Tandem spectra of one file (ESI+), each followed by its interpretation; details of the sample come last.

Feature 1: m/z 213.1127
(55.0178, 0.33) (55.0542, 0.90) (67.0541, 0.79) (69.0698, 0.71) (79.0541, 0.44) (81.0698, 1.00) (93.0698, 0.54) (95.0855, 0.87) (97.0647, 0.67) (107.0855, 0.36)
The ion is C11H17O4+. Confidence 1.00. Elutes at 0.6 min.
Peak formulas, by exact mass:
55.0178 C3H3O+
55.0542 C4H7+
67.0541 C5H7+
69.0698 C5H9+
79.0541 C6H7+
81.0698 C6H9+
93.0698 C7H9+
95.0855 C7H11+
97.0647 C6H9O+
107.0855 C8H11+

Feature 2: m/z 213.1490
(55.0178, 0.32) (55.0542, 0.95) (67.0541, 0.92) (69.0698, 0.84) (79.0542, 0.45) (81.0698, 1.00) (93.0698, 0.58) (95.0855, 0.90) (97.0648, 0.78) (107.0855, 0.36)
The ion is C12H21O3+. Confidence 1.00. Elutes at 0.6 min.
Peak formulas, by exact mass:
55.0178 C3H3O+
55.0542 C4H7+
67.0541 C5H7+
69.0698 C5H9+
79.0542 C6H7+
81.0698 C6H9+
93.0698 C7H9+
95.0855 C7H11+
97.0648 C6H9O+
107.0855 C8H11+

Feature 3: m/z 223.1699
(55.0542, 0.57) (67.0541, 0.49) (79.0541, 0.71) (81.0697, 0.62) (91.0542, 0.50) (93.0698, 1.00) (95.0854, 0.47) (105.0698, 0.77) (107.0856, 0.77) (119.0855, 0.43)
The ion is C14H23O2+. Confidence 1.00. Elutes at 0.6 min.
Peak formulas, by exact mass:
55.0542 C4H7+
67.0541 C5H7+
79.0541 C6H7+
81.0697 C6H9+
91.0542 C7H7+
93.0698 C7H9+
95.0854 C7H11+
105.0698 C8H9+
107.0856 C8H11+
119.0855 C9H11+

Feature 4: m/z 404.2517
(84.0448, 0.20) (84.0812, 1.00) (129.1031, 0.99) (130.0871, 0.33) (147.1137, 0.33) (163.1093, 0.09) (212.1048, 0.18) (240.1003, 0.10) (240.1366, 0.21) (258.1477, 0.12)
Likely formula C17H33N5O6 ([M+H]+, ion C17H34N5O6+). Confidence 0.98. Elutes at 0.7 min.
Peak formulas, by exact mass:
84.0448 C4H6NO+
84.0812 C5H10N+
129.1031 C6H13N2O+
130.0871 C6H12NO2+
240.1366 C14H16N4+•

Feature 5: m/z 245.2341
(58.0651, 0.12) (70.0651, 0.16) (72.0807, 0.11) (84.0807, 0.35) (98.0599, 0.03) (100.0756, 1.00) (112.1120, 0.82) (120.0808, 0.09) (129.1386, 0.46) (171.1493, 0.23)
N1-acetylspermine, C12H28N4O, [M+H]+, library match (level 2). SMILES CC(=O)NCCCNCCCCNCCCN. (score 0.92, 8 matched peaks). Elutes at 0.7 min.
Peak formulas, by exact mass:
58.0651 C3H8N+
72.0807 C4H10N+
84.0807 C5H10N+
100.0756 C5H10NO+
112.1120 C7H14N+
129.1386 C7H17N2+
171.1493 C9H19N2O+ loss of C3H10N2

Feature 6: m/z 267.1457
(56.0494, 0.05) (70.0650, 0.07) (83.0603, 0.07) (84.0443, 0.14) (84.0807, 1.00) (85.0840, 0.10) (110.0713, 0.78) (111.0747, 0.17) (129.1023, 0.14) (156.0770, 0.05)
Likely formula C12H18N4O3 ([M+H]+, ion C12H19N4O3+). Likely class: Carboxylic acids and derivatives. Confidence 0.92. Elutes at 0.7 min.
Candidates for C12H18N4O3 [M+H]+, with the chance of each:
O=C(O)C(Cc1cnc[nH]1)NC(=O)C1CCCCN1 (in silico) (19%)
something else (81%)
Peak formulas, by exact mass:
56.0494 C3H6N+
70.0650 C4H8N+
83.0603 C4H7N2+
84.0443 C4H6NO+
84.0807 C5H10N+
110.0713 C5H8N3+
129.1023 C6H13N2O+
156.0770 C6H10N3O2+

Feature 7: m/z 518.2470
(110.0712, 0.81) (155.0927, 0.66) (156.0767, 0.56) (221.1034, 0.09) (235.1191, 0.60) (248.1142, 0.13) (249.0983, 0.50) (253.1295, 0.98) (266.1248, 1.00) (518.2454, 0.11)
Likely formula C22H31N9O6 ([M+H]+, ion C22H32N9O6+). Likely class: Carboxylic acids and derivatives. Confidence 1.00. Elutes at 0.7 min.
Candidates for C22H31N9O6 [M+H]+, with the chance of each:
NC(=O)CCC(NC(=O)C(N)Cc1cnc[nH]1)C(=O)N1CCCC1C(=O)NC(Cc1cnc[nH]1)C(=O)O (in silico) (21%)
something else (79%)
Peak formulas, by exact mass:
110.0712 C5H8N3+
155.0927 C6H11N4O+
156.0767 C6H10N3O2+
221.1034 C10H13N4O2+
235.1191 C11H15N4O2+
248.1142 C11H14N5O2+
249.0983 C11H13N4O3+
253.1295 C11H17N4O3+
266.1248 C11H16N5O3+
518.2454 C22H32N9O6+ (precursor)

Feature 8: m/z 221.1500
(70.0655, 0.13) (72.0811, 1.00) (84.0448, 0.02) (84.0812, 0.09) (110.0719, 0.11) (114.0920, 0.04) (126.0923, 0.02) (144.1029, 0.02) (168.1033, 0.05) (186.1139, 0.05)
Likely formula C9H20N2O4 ([M+H]+, ion C9H21N2O4+). Likely class: Organooxygen compounds. Confidence 0.95. Elutes at 0.7 min.
Candidates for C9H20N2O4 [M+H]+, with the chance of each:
NCCCCNCC(=O)C(O)C(O)CO (in silico) (18%)
2-(4-aminobutylamino)oxane-3,4,5-triol, NCCCCNC1OCC(O)C(O)C1O (7%)
something else (75%)
Peak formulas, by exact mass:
70.0655 C4H8N+
72.0811 C4H10N+
84.0812 C5H10N+
114.0920 C6H12NO+

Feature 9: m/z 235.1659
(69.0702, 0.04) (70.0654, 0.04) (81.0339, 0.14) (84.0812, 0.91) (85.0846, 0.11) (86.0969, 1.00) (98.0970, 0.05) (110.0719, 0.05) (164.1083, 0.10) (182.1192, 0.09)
Likely formula C10H22N2O4 ([M+H]+, ion C10H23N2O4+). Confidence 0.95. Elutes at 0.7 min.
Candidates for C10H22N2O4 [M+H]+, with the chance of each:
1-(5-aminopentylamino)-3,4,5-trihydroxypentan-2-one, NCCCCCNCC(=O)C(O)C(O)CO (39%)
NCCCCCNCC1OC(O)C(O)C1O (in silico) (3%)
something else (58%)
Peak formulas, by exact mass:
81.0339 C5H5O+
84.0812 C5H10N+
86.0969 C5H12N+
98.0970 C6H12N+

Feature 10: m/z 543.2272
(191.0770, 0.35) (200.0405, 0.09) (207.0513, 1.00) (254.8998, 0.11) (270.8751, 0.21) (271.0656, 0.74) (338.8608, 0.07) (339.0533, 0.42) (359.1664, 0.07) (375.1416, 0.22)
Not annotated. Elutes at 0.8 min.

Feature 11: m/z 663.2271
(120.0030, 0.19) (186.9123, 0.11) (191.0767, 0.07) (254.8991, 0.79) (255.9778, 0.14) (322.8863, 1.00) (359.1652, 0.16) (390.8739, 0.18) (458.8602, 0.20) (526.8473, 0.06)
Not annotated. Elutes at 0.8 min.

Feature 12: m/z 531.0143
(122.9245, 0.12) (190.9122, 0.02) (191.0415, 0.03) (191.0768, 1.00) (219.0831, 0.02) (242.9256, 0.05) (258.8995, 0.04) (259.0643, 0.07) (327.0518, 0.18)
No annotation. Elutes at 0.8 min.

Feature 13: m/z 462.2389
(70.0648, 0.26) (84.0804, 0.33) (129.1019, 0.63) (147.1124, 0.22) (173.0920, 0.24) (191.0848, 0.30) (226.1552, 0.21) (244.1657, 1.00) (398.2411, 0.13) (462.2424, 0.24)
Likely formula C19H35N5O6S ([M+H]+, ion C19H36N5O6S+). Likely class: Polypeptides. Confidence 0.96. Elutes at 0.8 min.
Candidates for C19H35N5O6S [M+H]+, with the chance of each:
CC(NC(=O)C(N)CCS(C)=O)C(=O)N1CCCC1C(=O)NC(CCCCN)C(=O)O (in silico) (11%)
something else (89%)
Peak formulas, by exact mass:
70.0648 C4H8N+
84.0804 C5H10N+
129.1019 C6H13N2O+
147.1124 C6H15N2O2+
173.0920 C7H13N2O3+
226.1552 C11H20N3O2+
244.1657 C11H22N3O3+
398.2411 C18H32N5O5+ loss of CH4OS
462.2424 C19H36N5O6S+ (precursor)

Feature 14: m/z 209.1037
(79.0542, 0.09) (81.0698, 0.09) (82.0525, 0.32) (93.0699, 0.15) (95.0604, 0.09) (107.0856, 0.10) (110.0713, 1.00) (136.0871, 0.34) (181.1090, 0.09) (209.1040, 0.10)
The ion is C9H13N4O2+. Likely class: Carboxylic acids and derivatives. Confidence 1.00. Elutes at 0.8 min.
Peak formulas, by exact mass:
79.0542 C6H7+
81.0698 C6H9+
93.0699 C7H9+
95.0604 C5H7N2+
110.0713 C5H8N3+ loss of C4H5NO2
136.0871 C7H10N3+ loss of C2H3NO2
181.1090 C8H13N4O+ loss of CO
209.1040 C9H13N4O2+ (precursor)

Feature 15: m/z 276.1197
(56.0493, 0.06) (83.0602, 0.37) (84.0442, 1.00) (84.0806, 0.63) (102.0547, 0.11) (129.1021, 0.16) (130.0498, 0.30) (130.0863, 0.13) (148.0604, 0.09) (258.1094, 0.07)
Likely formula C10H17N3O6 ([M+H]+, ion C10H18N3O6+). Likely class: Carboxylic acids and derivatives. Confidence 0.96. Elutes at 0.8 min.
Candidates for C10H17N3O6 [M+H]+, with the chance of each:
Gln-Glu, NC(=O)CCC(N)C(=O)NC(CCC(=O)O)C(=O)O (10%)
something else (90%)
Peak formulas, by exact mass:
56.0493 C3H6N+
83.0602 C4H7N2+
84.0442 C4H6NO+
84.0806 C5H10N+
102.0547 C4H8NO2+
129.1021 C6H13N2O+
130.0498 C5H8NO3+
130.0863 C6H12NO2+
148.0604 C5H10NO4+
258.1094 C10H16N3O5+ loss of H2O

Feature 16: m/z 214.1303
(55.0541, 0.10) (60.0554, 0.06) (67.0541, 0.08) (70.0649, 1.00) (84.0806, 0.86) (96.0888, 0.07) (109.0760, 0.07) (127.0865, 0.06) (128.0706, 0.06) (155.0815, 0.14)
Likely formula C8H15N5O2 ([M+H]+, ion C8H16N5O2+). Likely class: Carboxylic acids and derivatives. Confidence 0.92. Elutes at 0.8 min.
Peak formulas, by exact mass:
55.0541 C4H7+
67.0541 C5H7+
70.0649 C4H8N+
84.0806 C5H10N+
109.0760 C6H9N2+
127.0865 C6H11N2O+ loss of C2H5N3O
128.0706 C6H10NO2+ loss of C2H6N4
155.0815 C7H11N2O2+ loss of CH5N3

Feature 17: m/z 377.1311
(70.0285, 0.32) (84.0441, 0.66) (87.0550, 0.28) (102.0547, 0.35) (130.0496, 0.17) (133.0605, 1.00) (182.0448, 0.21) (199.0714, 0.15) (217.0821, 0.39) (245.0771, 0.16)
Likely formula C13H20N4O9 ([M+H]+, ion C13H21N4O9+). Confidence 0.97. Elutes at 0.8 min.
Candidates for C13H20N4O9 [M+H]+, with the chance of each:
Asp-Glu-Asn, NC(=O)CC(NC(=O)C(CCC(=O)O)NC(=O)C(N)CC(=O)O)C(=O)O (46%)
Glu-Asp-Asn, NC(=O)CC(NC(=O)C(CC(=O)O)NC(=O)C(N)CCC(=O)O)C(=O)O (3%)
something else (51%)
Peak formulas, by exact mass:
70.0285 C3H4NO+
84.0441 C4H6NO+
87.0550 C3H7N2O+
102.0547 C4H8NO2+
130.0496 C5H8NO3+
133.0605 C4H9N2O3+
182.0448 C8H8NO4+
199.0714 C8H11N2O4+
217.0821 C8H13N2O5+
245.0771 C9H13N2O6+

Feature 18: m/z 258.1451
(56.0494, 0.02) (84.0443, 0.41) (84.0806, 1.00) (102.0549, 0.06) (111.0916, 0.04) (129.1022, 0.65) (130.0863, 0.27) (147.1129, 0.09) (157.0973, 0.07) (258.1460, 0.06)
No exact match. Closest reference: a known compound, NC(CCCCNC(=O)CCC(N)C(=O)O)C(=O)O ([M+H]+ 276.1554), shifted by -18.0106 (-H2O). Ion formula C11H20N3O4+. Most simply water lost: an anhydro form, or an in-source dehydration ion of the same compound, position undetermined. The scaffold is a hypothesis. Elutes at 0.8 min.
Peak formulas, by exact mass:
56.0494 C3H6N+
84.0443 C4H6NO+
84.0806 C5H10N+
102.0549 C4H8NO2+
111.0916 C6H11N2+
129.1022 C6H13N2O+
130.0863 C6H12NO2+
147.1129 C6H15N2O2+
258.1460 C11H20N3O4+ (precursor)

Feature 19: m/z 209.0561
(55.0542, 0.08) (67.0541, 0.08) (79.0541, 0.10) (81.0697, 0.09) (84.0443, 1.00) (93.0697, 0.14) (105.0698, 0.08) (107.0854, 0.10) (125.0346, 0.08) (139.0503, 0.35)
The ion is C9H9N2O4+. Confidence 0.99. Elutes at 0.9 min.
Peak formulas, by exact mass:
67.0541 C5H7+
79.0541 C6H7+
81.0697 C6H9+
84.0443 C4H6NO+
93.0697 C7H9+
105.0698 C8H9+
125.0346 C5H5N2O2+ loss of C4H4O2
139.0503 C6H7N2O2+ loss of C3H2O2

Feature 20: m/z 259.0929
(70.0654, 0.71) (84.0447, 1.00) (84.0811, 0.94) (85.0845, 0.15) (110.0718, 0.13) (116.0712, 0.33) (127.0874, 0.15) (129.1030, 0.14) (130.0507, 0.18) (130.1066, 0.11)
The ion is C10H15N2O6+. Likely class: Carboxylic acids and derivatives. Confidence 0.96. Elutes at 0.9 min.
Candidates, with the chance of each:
.gamma.-Glutamyl-L-glutamic Acid, NC(CCC(=O)NC(CCC(=O)O)C(=O)O)C(=O)O as [M+H-H2O]+ (12%)
Glu-glu, NC(CCC(=O)O)C(=O)NC(CCC(=O)O)C(=O)O as [M+H-H2O]+ (6%)
PyroGlu-Glu, O=C(O)CCC(NC(=O)C1CCC(=O)N1)C(=O)O as [M+H]+ (5%)
something else (77%)
Peak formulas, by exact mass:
70.0654 C4H8N+
84.0447 C4H6NO+
84.0811 C5H10N+
116.0712 C5H10NO2+
127.0874 C6H11N2O+
129.1030 C6H13N2O+
130.0507 C5H8NO3+

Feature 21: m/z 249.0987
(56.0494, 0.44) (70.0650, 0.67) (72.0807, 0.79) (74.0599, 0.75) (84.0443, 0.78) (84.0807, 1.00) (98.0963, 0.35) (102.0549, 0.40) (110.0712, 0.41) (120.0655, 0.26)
The ion is C11H13N4O3+. Another ion of the same compound would help confirm this. Confidence 0.97. Elutes at 0.9 min.
Peak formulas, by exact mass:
56.0494 C3H6N+
70.0650 C4H8N+
74.0599 C3H8NO+
84.0443 C4H6NO+
84.0807 C5H10N+
102.0549 C4H8NO2+
110.0712 C5H8N3+

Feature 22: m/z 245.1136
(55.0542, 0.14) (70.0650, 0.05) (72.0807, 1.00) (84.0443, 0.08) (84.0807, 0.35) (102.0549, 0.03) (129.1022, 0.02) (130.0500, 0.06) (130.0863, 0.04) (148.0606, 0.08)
Likely formula C10H16N2O5 ([M+H]+, ion C10H17N2O5+). Likely class: Carboxylic acids and derivatives. Confidence 0.86. Elutes at 0.9 min.
Peak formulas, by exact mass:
55.0542 C4H7+
70.0650 C4H8N+
72.0807 C4H10N+
84.0443 C4H6NO+
84.0807 C5H10N+
130.0500 C5H8NO3+
148.0606 C5H10NO4+ loss of C5H7NO

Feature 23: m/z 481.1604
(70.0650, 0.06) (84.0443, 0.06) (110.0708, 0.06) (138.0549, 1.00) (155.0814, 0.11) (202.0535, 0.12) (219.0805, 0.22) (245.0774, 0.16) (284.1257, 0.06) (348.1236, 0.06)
Likely formula C17H28N4O10S ([M+H]+, ion C17H29N4O10S+). Confidence 0.96. Elutes at 0.9 min.
Candidates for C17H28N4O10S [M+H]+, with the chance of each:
CC(N)C(=O)NC(CCS(C)=O)C(=O)NC(CCC(=O)O)C(=O)NC(CC(=O)O)C(=O)O (in silico) (13%)
something else (87%)
Peak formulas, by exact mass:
70.0650 C4H8N+
84.0443 C4H6NO+
110.0708 C5H8N3+
138.0549 C7H8NO2+
155.0814 C7H11N2O2+
202.0535 C8H12NO3S+
245.0774 C9H13N2O6+

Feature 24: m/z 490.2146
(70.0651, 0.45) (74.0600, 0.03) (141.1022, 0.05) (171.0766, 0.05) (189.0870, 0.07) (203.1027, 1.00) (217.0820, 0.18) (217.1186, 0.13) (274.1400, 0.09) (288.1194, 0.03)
Likely formula C19H31N5O10 ([M+H]+, ion C19H32N5O10+). Likely class: Polypeptides. Confidence 1.00. Elutes at 0.9 min.
Peak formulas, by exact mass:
70.0651 C4H8N+
141.1022 C7H13N2O+
171.0766 C7H11N2O3+
189.0870 C7H13N2O4+
203.1027 C8H15N2O4+
217.0820 C8H13N2O5+
217.1186 C9H17N2O4+
274.1400 C11H20N3O5+

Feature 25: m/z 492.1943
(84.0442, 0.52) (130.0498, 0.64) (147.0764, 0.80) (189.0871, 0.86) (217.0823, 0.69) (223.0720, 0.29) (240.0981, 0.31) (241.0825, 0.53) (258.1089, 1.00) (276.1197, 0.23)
Likely formula C18H29N5O11 ([M+H]+, ion C18H30N5O11+). Confidence 0.99. Elutes at 1.0 min.
Peak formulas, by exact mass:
84.0442 C4H6NO+
130.0498 C5H8NO3+
147.0764 C5H11N2O3+
189.0871 C7H13N2O4+
217.0823 C8H13N2O5+
223.0720 C10H11N2O4+
240.0981 C10H14N3O4+
241.0825 C10H13N2O5+
258.1089 C10H16N3O5+
276.1197 C10H18N3O6+

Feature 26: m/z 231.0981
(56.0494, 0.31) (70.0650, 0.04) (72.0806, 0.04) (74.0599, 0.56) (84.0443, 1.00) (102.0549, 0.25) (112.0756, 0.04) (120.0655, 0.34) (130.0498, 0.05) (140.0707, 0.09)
The ion is C9H15N2O5+. Likely class: Carboxylic acids and derivatives. Confidence 1.00. Elutes at 1.0 min.
Candidates, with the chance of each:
Glu-Thr, CC(O)C(NC(=O)C(N)CCC(=O)O)C(=O)O as [M+H-H2O]+ (18%)
CC(O)C(NC(=O)C1CCC(=O)N1)C(=O)O as [M+H]+ (14%)
something else (68%)
Peak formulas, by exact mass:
56.0494 C3H6N+
70.0650 C4H8N+
74.0599 C3H8NO+
84.0443 C4H6NO+
102.0549 C4H8NO2+
112.0756 C6H10NO+
120.0655 C4H10NO3+
130.0498 C5H8NO3+
140.0707 C7H10NO2+ loss of C2H5NO3

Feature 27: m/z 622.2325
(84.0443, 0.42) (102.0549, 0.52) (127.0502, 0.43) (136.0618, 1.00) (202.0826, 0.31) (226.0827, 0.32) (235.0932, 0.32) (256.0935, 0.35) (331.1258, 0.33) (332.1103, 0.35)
Likely formula C22H35N7O14 ([M+H]+, ion C22H36N7O14+). Likely class: Polypeptides. Confidence 0.96. Elutes at 1.0 min.
Peak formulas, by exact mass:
84.0443 C4H6NO+
102.0549 C4H8NO2+
127.0502 C5H7N2O2+
136.0618 C5H6N5+
332.1103 C13H14N7O4+

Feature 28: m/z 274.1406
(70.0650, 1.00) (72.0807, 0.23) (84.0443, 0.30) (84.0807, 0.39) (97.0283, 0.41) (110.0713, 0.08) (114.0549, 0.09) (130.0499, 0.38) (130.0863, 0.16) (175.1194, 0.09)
Likely formula C11H19N3O5 ([M+H]+, ion C11H20N3O5+). Likely class: Polypeptides. Confidence 0.98. Elutes at 1.1 min.
Peak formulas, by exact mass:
70.0650 C4H8N+
72.0807 C4H10N+
84.0443 C4H6NO+
84.0807 C5H10N+
97.0283 C5H5O2+
110.0713 C5H8N3+
114.0549 C5H8NO2+
130.0499 C5H8NO3+
130.0863 C6H12NO2+

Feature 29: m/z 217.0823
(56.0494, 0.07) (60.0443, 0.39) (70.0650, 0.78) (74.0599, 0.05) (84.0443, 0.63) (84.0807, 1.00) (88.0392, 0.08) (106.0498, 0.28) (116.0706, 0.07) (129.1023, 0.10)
The ion is C8H13N2O5+. Likely class: Carboxylic acids and derivatives. Confidence 1.00. Elutes at 1.1 min.
Peak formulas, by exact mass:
56.0494 C3H6N+
60.0443 C2H6NO+
70.0650 C4H8N+
74.0599 C3H8NO+
84.0443 C4H6NO+
84.0807 C5H10N+
88.0392 C3H6NO2+
106.0498 C3H8NO3+
116.0706 C5H10NO2+
129.1023 C6H13N2O+ loss of C2O4

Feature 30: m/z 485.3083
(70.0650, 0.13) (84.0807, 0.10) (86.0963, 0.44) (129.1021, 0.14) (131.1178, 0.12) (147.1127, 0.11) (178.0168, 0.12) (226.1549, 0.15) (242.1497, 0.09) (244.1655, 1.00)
Likely formula C22H40N6O6 ([M+H]+, ion C22H41N6O6+). Confidence 0.95. Elutes at 1.1 min.
Candidates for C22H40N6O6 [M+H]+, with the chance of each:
CCC(C)C(N)C(=O)NC(CCC(N)=O)C(=O)N1CCCC1C(=O)NC(CCCCN)C(=O)O (in silico) (17%)
CC(C)CC(N)C(=O)NC(CCC(N)=O)C(=O)N1CCCC1C(=O)NC(CCCCN)C(=O)O (in silico) (3%)
something else (80%)
Peak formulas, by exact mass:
70.0650 C4H8N+
84.0807 C5H10N+
86.0963 C5H12N+
129.1021 C6H13N2O+
131.1178 C6H15N2O+
147.1127 C6H15N2O2+
226.1549 C11H20N3O2+
242.1497 C11H20N3O3+
244.1655 C11H22N3O3+

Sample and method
Sample origin: Escherichia coli
Mass spectrometer: Orbitrap ID-X
Study design: Lasso peptide biosynthetic gene clusters were expressed in heterologous hosts (Burkholderia, Escherichia coli, Streptomyces coelicolor). Cultures were grown in different media and extracted with several methods, with empty-vector strains as controls.
Medium: LB
Method: Orbitrap ID-X LC-MS/MS
Extract: methanol pellet extraction
Data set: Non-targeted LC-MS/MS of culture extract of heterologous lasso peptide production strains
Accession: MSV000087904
